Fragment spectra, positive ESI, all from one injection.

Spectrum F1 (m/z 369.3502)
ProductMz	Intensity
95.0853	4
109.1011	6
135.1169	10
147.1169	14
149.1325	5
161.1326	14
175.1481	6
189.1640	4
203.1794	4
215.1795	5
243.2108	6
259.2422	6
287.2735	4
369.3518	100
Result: The ion is C27H45+. Likely class: Steroids and steroid derivatives. Estimated probability 1.00. It comes off at 27.8 min.

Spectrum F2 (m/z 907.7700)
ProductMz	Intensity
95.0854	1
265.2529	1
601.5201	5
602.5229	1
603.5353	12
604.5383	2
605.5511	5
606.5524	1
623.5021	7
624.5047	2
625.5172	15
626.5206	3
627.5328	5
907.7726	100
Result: C57H104NaO6+; most likely C57H104O6 as [M+Na]+. No structure assigned. Likely class: Glycerolipids. Estimated probability 0.98. It comes off at 28.1 min.

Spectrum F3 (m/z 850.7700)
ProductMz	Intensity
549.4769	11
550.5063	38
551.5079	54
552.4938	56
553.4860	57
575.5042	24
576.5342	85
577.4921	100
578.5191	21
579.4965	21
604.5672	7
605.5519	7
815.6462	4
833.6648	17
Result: Unknown. It comes off at 27.6 min.

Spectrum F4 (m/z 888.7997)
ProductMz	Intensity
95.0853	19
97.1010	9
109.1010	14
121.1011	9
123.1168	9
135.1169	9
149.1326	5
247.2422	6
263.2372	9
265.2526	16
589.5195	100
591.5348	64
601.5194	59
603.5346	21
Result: [M+NH4]+ of TG 53:3, C56H102O6 (rule-based lipid annotation). Only the total of carbons and double bonds is known. It comes off at 27.8 min.

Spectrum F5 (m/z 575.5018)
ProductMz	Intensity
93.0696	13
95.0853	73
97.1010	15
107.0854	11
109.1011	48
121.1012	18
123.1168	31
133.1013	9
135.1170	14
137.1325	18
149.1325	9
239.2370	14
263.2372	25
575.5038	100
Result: The ion is C37H67O4+. Likely class: Glycerolipids. Estimated probability 0.99. It comes off at 27.2 min.

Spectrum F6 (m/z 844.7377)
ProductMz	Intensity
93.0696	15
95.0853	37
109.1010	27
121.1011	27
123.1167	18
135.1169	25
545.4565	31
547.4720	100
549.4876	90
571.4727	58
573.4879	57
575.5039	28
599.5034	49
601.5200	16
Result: Level 3: TG 50:4 | C53H94O6 | [M+NH4]+. It comes off at 26.8 min.

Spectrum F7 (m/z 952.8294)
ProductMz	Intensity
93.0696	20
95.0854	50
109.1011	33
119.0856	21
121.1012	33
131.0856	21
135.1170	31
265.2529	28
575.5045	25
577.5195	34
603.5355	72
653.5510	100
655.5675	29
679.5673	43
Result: Lipid: TG 58:6 (C61H106O6, [M+NH4]+). Sum composition; the individual chains are not resolved. It comes off at 27.8 min.

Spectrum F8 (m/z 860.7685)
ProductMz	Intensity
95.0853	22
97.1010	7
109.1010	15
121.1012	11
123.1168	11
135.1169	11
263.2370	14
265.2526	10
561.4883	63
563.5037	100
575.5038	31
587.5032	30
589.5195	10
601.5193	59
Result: [M+NH4]+ of TG 51:3, C54H98O6 (rule-based lipid annotation). It comes off at 27.4 min.

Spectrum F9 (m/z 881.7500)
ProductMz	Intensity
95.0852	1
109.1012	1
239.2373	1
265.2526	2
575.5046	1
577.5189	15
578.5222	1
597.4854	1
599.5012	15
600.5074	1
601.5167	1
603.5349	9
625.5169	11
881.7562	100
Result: C55H102NaO6+; most likely C55H102O6 as [M+Na]+. No structure assigned. Likely class: Glycerolipids. Estimated probability 0.96. It comes off at 28.1 min.

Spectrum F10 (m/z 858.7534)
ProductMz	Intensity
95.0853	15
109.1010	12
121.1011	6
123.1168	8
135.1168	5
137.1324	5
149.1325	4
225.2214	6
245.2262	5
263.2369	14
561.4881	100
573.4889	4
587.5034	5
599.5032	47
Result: triacylglycerol; TG 51:4; C54H96O6; [M+NH4]+. Sum composition; the individual chains are not resolved. It comes off at 27.0 min.

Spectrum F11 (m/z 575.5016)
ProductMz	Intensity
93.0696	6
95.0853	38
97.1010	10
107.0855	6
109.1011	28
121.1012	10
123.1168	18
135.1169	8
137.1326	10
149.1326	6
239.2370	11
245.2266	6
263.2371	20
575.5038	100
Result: C37H67O4+; most likely C37H68O5 as [M+H-H2O]+. No structure assigned. Likely class: Glycerolipids. Estimated probability 0.95. It comes off at 27.7 min.

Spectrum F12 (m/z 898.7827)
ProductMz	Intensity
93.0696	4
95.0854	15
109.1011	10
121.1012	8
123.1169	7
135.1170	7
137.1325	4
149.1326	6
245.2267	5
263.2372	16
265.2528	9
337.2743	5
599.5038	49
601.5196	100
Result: [M+NH4]+ of TG 54:5, C57H100O6 (rule-based lipid annotation). It comes off at 27.2 min.

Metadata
Organism: Homo sapiens
Acquired on: LTQ Velos ETD
Run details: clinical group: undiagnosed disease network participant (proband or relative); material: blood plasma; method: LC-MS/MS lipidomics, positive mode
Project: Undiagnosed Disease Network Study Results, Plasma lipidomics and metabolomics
